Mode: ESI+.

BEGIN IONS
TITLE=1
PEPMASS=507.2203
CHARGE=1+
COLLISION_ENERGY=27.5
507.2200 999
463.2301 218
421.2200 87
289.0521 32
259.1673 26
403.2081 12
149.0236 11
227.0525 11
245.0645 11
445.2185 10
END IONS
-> Likely formula C24H36O10 ([M+Na]+, ion C24H36NaO10+). Class: Prenol lipids.
Peak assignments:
149.0236 = C8H5O3+
227.0525 = C8H12NaO6+
259.1673 = C15H24NaO2+
403.2081 = C21H32NaO6+
421.2200 = C21H34NaO7+ (C3H2O3 lost)
445.2185 = C23H34NaO7+ (CH2O3 lost)
463.2301 = C23H36NaO8+ (CO2 lost)
507.2200 = C24H36NaO10+ precursor

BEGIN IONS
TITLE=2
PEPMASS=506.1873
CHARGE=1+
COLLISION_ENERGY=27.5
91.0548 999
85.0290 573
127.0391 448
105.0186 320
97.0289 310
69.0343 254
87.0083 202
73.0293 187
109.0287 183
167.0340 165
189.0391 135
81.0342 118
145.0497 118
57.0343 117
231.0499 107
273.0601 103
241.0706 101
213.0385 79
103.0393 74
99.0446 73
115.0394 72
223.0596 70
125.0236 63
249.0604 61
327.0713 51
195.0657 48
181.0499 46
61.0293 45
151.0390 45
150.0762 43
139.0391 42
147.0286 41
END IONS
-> Likely formula C21H28O13 ([M+NH4]+, ion C21H32NO13+).
Peak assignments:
57.0343 = C3H5O+
61.0293 = C2H5O2+
69.0343 = C4H5O+
73.0293 = C3H5O2+
81.0342 = C5H5O+
85.0290 = C4H5O2+
87.0083 = C3H3O3+
91.0548 = C7H7+
97.0289 = C5H5O2+
99.0446 = C5H7O2+
103.0393 = C4H7O3+
105.0186 = C3H5O4+
109.0287 = C6H5O2+
115.0394 = C5H7O3+
125.0236 = C6H5O3+
127.0391 = C6H7O3+
139.0391 = C7H7O3+
145.0497 = C6H9O4+
147.0286 = C5H7O5+
150.0762 = C5H12NO4+
151.0390 = C8H7O3+
167.0340 = C8H7O4+
181.0499 = C9H9O4+
189.0391 = C7H9O6+
195.0657 = C10H11O4+
213.0385 = C9H9O6+
223.0596 = C11H11O5+
231.0499 = C9H11O7+
241.0706 = C11H13O6+
249.0604 = C9H13O8+
273.0601 = C11H13O8+
327.0713 = C14H15O9+

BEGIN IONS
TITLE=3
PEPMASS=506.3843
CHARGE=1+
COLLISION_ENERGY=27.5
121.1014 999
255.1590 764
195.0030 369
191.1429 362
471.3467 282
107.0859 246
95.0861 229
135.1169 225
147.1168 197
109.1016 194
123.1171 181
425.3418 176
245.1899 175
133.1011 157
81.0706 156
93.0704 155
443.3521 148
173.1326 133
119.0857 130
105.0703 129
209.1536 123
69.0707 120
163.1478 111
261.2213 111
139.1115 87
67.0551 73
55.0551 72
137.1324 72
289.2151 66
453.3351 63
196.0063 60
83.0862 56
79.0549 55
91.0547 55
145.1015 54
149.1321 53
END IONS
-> Likely formula C30H48O5 ([M+NH4]+, ion C30H52NO5+).
Peak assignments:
55.0551 = C4H7+
67.0551 = C5H7+
69.0707 = C5H9+
79.0549 = C6H7+
81.0706 = C6H9+
83.0862 = C6H11+
91.0547 = C7H7+
93.0704 = C7H9+
95.0861 = C7H11+
105.0703 = C8H9+
107.0859 = C8H11+
109.1016 = C8H13+
119.0857 = C9H11+
121.1014 = C9H13+
123.1171 = C9H15+
133.1011 = C10H13+
135.1169 = C10H15+
137.1324 = C10H17+
139.1115 = C9H15O+
145.1015 = C11H13+
147.1168 = C11H15+
149.1321 = C11H17+
163.1478 = C12H19+
173.1326 = C13H17+
191.1429 = C13H19O+
209.1536 = C13H21O2+
245.1899 = C17H25O+
255.1590 = C14H23O4+
261.2213 = C18H29O+
425.3418 = C29H45O2+ (CH7NO3 lost)
443.3521 = C29H47O3+ (CH5NO2 lost)
453.3351 = C30H45O3+ (2 H2O + NH3 lost)
471.3467 = C30H47O4+ (H2O + NH3 lost)
Ranked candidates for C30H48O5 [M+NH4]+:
Orthosphenic acid, CC1C23CCC4C(C)(CCC5(C)C6CC(C)(C(=O)O)CCC6(C)CCC45C)C2CC(O)C1(O)OC3: 0.13
Asiatic Acid, CC1CCC2(C(=O)O)CCC3(C)C(=CCC4C5(C)CC(O)C(O)C(C)(CO)C5CCC43C)C2C1C: 0.04
none of these: 0.83

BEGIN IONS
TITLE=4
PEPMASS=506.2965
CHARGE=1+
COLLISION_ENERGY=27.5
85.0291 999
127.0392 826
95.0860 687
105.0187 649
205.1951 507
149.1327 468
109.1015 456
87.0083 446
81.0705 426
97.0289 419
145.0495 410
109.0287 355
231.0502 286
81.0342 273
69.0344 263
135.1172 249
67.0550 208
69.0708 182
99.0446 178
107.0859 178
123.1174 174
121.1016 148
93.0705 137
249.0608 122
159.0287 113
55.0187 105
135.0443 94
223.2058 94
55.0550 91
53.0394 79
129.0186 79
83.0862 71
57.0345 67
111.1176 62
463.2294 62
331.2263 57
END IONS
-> Likely formula C24H40O10 ([M+NH4]+, ion C24H44NO10+).
Peak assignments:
53.0394 = C4H5+
55.0187 = C3H3O+
55.0550 = C4H7+
57.0345 = C3H5O+
67.0550 = C5H7+
69.0344 = C4H5O+
69.0708 = C5H9+
81.0342 = C5H5O+
81.0705 = C6H9+
83.0862 = C6H11+
85.0291 = C4H5O2+
87.0083 = C3H3O3+
93.0705 = C7H9+
95.0860 = C7H11+
97.0289 = C5H5O2+
99.0446 = C5H7O2+
105.0187 = C3H5O4+
107.0859 = C8H11+
109.0287 = C6H5O2+
109.1015 = C8H13+
111.1176 = C8H15+
121.1016 = C9H13+
123.1174 = C9H15+
127.0392 = C6H7O3+
129.0186 = C5H5O4+
135.0443 = C8H7O2+
135.1172 = C10H15+
145.0495 = C6H9O4+
149.1327 = C11H17+
159.0287 = C6H7O5+
205.1951 = C15H25+
223.2058 = C15H27O+
231.0502 = C9H11O7+
249.0608 = C9H13O8+
331.2263 = C21H31O3+

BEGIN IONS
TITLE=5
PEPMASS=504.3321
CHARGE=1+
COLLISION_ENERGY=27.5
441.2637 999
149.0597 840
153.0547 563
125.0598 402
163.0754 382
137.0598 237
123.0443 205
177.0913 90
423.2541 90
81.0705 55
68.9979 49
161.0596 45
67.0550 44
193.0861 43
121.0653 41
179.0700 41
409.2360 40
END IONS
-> Likely formula C29H42O6 ([M+NH4]+, ion C29H46NO6+).
Peak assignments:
67.0550 = C5H7+
68.9979 = C3HO2+
81.0705 = C6H9+
121.0653 = C8H9O+
123.0443 = C7H7O2+
125.0598 = C7H9O2+
137.0598 = C8H9O2+
149.0597 = C9H9O2+
153.0547 = C8H9O3+
161.0596 = C10H9O2+
163.0754 = C10H11O2+
177.0913 = C11H13O2+
179.0700 = C10H11O3+
193.0861 = C11H13O3+
423.2541 = C27H35O4+ (C2H11NO2 lost)
441.2637 = C27H37O5+ (C2H9NO lost)

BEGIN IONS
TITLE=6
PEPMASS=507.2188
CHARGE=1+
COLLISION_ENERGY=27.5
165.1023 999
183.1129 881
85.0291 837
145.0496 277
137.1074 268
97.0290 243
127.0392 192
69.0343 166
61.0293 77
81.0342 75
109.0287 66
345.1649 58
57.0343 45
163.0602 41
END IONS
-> Ion formula C21H35N2O12+; adduct and structure open.
Peak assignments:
57.0343 = C3H5O+
61.0293 = C2H5O2+
69.0343 = C4H5O+
81.0342 = C5H5O+
85.0291 = C4H5O2+
97.0290 = C5H5O2+
109.0287 = C6H5O2+
127.0392 = C6H7O3+
137.1074 = C8H13N2+
145.0496 = C6H9O4+
163.0602 = C6H11O5+
165.1023 = C9H13N2O+
183.1129 = C9H15N2O2+
345.1649 = C15H25N2O7+

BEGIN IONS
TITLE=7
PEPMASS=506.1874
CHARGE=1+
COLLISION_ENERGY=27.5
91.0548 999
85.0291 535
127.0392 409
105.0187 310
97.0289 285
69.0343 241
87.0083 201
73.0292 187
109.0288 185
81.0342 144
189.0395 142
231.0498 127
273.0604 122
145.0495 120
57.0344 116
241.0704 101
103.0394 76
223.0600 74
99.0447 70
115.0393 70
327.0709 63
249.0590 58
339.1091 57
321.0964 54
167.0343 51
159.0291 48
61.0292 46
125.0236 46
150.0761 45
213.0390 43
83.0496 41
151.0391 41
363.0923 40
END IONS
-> Likely formula C21H28O13 ([M+NH4]+, ion C21H32NO13+).
Peak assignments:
57.0344 = C3H5O+
61.0292 = C2H5O2+
69.0343 = C4H5O+
73.0292 = C3H5O2+
81.0342 = C5H5O+
83.0496 = C5H7O+
85.0291 = C4H5O2+
87.0083 = C3H3O3+
91.0548 = C7H7+
97.0289 = C5H5O2+
99.0447 = C5H7O2+
103.0394 = C4H7O3+
105.0187 = C3H5O4+
109.0288 = C6H5O2+
115.0393 = C5H7O3+
125.0236 = C6H5O3+
127.0392 = C6H7O3+
145.0495 = C6H9O4+
150.0761 = C5H12NO4+
151.0391 = C8H7O3+
159.0291 = C6H7O5+
167.0343 = C8H7O4+
189.0395 = C7H9O6+
213.0390 = C9H9O6+
223.0600 = C11H11O5+
231.0498 = C9H11O7+
241.0704 = C11H13O6+
273.0604 = C11H13O8+
327.0709 = C14H15O9+
363.0923 = C14H19O11+

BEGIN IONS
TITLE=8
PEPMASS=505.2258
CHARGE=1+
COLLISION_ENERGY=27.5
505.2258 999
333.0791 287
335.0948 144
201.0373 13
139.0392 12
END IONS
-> Likely formula C21H38O12 ([M+Na]+, ion C21H38NaO12+).
Peak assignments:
139.0392 = C7H7O3+
201.0373 = C6H10NaO6+
333.0791 = C11H18NaO10+
335.0948 = C11H20NaO10+
505.2258 = C21H38NaO12+ precursor

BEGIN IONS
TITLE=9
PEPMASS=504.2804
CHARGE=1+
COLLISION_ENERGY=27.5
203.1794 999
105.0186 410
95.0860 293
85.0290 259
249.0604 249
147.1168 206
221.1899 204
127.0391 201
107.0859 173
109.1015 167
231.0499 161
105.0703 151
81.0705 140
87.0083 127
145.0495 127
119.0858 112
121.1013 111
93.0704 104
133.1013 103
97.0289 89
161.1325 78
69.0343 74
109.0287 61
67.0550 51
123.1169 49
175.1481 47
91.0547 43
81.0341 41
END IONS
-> Likely formula C24H38O10 ([M+NH4]+, ion C24H42NO10+). Class: Prenol lipids.
Peak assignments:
67.0550 = C5H7+
69.0343 = C4H5O+
81.0341 = C5H5O+
81.0705 = C6H9+
85.0290 = C4H5O2+
87.0083 = C3H3O3+
91.0547 = C7H7+
93.0704 = C7H9+
95.0860 = C7H11+
97.0289 = C5H5O2+
105.0186 = C3H5O4+
105.0703 = C8H9+
107.0859 = C8H11+
109.0287 = C6H5O2+
109.1015 = C8H13+
119.0858 = C9H11+
121.1013 = C9H13+
123.1169 = C9H15+
127.0391 = C6H7O3+
133.1013 = C10H13+
145.0495 = C6H9O4+
147.1168 = C11H15+
161.1325 = C12H17+
175.1481 = C13H19+
203.1794 = C15H23+
221.1899 = C15H25O+
231.0499 = C9H11O7+
249.0604 = C9H13O8+

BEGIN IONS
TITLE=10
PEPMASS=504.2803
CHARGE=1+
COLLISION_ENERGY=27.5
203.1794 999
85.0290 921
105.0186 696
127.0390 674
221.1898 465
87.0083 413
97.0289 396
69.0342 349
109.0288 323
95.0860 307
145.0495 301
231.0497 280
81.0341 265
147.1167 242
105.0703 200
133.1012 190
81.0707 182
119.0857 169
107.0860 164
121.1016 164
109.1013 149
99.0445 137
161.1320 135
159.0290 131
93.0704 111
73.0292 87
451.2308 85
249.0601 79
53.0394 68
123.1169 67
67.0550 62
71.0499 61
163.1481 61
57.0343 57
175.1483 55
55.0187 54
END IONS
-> Likely formula C24H38O10 ([M+NH4]+, ion C24H42NO10+). Class: Prenol lipids.
Peak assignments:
53.0394 = C4H5+
55.0187 = C3H3O+
57.0343 = C3H5O+
67.0550 = C5H7+
69.0342 = C4H5O+
71.0499 = C4H7O+
73.0292 = C3H5O2+
81.0341 = C5H5O+
81.0707 = C6H9+
85.0290 = C4H5O2+
87.0083 = C3H3O3+
93.0704 = C7H9+
95.0860 = C7H11+
97.0289 = C5H5O2+
99.0445 = C5H7O2+
105.0186 = C3H5O4+
105.0703 = C8H9+
107.0860 = C8H11+
109.0288 = C6H5O2+
109.1013 = C8H13+
119.0857 = C9H11+
121.1016 = C9H13+
123.1169 = C9H15+
127.0390 = C6H7O3+
133.1012 = C10H13+
145.0495 = C6H9O4+
147.1167 = C11H15+
159.0290 = C6H7O5+
161.1320 = C12H17+
163.1481 = C12H19+
175.1483 = C13H19+
203.1794 = C15H23+
221.1898 = C15H25O+
231.0497 = C9H11O7+
249.0601 = C9H13O8+

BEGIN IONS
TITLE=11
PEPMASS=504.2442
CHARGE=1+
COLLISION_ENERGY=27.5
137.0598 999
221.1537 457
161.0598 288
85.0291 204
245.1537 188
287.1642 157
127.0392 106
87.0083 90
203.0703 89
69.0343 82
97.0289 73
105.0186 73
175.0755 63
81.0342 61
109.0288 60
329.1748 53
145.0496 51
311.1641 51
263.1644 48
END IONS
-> Likely formula C23H34O11 ([M+NH4]+, ion C23H38NO11+).
Peak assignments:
69.0343 = C4H5O+
81.0342 = C5H5O+
85.0291 = C4H5O2+
87.0083 = C3H3O3+
97.0289 = C5H5O2+
105.0186 = C3H5O4+
109.0288 = C6H5O2+
127.0392 = C6H7O3+
137.0598 = C8H9O2+
145.0496 = C6H9O4+
161.0598 = C10H9O2+
175.0755 = C11H11O2+
203.0703 = C12H11O3+
221.1537 = C14H21O2+
245.1537 = C16H21O2+
263.1644 = C16H23O3+
311.1641 = C20H23O3+
329.1748 = C20H25O4+

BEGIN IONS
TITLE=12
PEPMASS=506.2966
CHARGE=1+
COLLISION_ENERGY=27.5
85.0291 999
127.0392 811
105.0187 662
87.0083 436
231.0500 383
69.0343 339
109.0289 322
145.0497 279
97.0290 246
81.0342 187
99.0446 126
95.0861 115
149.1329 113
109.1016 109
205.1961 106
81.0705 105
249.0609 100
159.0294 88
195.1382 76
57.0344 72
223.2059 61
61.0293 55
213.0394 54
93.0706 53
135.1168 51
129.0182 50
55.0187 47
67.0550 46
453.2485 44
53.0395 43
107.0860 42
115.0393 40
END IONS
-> Likely formula C24H40O10 ([M+NH4]+, ion C24H44NO10+).
Peak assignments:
53.0395 = C4H5+
55.0187 = C3H3O+
57.0344 = C3H5O+
61.0293 = C2H5O2+
67.0550 = C5H7+
69.0343 = C4H5O+
81.0342 = C5H5O+
81.0705 = C6H9+
85.0291 = C4H5O2+
87.0083 = C3H3O3+
93.0706 = C7H9+
95.0861 = C7H11+
97.0290 = C5H5O2+
99.0446 = C5H7O2+
105.0187 = C3H5O4+
107.0860 = C8H11+
109.0289 = C6H5O2+
109.1016 = C8H13+
115.0393 = C5H7O3+
127.0392 = C6H7O3+
129.0182 = C5H5O4+
135.1168 = C10H15+
145.0497 = C6H9O4+
149.1329 = C11H17+
159.0294 = C6H7O5+
195.1382 = C12H19O2+
205.1961 = C15H25+
213.0394 = C9H9O6+
223.2059 = C15H27O+
231.0500 = C9H11O7+
249.0609 = C9H13O8+
453.2485 = C24H37O8+ (2 H2O + NH3 lost)

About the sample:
Species named by the depositors: Ardisia japonica
MS platform: Q Exactive
Dataset: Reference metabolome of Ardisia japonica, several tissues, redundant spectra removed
